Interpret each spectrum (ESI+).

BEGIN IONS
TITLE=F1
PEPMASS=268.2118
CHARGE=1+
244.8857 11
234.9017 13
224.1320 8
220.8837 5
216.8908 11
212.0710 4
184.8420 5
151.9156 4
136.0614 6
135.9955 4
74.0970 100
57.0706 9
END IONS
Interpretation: No confident match or formula. RT = 90 s

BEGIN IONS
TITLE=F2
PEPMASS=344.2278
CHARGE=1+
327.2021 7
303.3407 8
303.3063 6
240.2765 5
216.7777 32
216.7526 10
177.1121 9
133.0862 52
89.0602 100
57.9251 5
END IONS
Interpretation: heptaethylene glycol, OCCOCCOCCOCCOCCOCCOCCO; C14H30O8, [M+NH4]+. No standard was run. (p = 0.91). RT = 218 s.
Possible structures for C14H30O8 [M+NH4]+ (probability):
- heptaethylene glycol, OCCOCCOCCOCCOCCOCCOCCO (0.91)
- other (0.09)
Peak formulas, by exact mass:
- 327.2021 = C14H31O8+
- 177.1121 = C8H17O4+ (*CCOCCOCCOCCO)
- 133.0862 = C6H13O3+ (*CCOCCOCCO)
- 89.0602 = C4H9O2+ (*CCOCCO)

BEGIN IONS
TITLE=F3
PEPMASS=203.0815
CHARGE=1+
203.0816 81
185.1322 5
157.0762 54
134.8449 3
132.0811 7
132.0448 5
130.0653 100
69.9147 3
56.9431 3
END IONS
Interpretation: The ion is C11H11N2O2+. (p = 0.98). RT = 264 s.
Possible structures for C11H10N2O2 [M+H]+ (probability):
- Imino-tryptophan, N=C(Cc1c[nH]c2ccccc12)C(=O)O (0.13)
- N-(1H-indol-3-ylmethyl)-2-oxoacetamide, O=CC(=O)NCc1c[nH]c2ccccc12 (0.08)
- O=CN(C=O)Cc1c[nH]c2ccccc12 (in silico) (0.07)
- N-(1H-indol-3-yl)-2-oxopropanamide, CC(=O)C(=O)Nc1c[nH]c2ccccc12 (0.04)
- other (0.68)
Peak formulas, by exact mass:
- 203.0816 = precursor
- 157.0762 = C10H9N2+
- 132.0811 = C9H10N+
- 132.0448 = C8H6NO+
- 130.0653 = C9H8N+

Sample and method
MS platform: Q Exactive HF
Method: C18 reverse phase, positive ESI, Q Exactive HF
Run type: blank
Title: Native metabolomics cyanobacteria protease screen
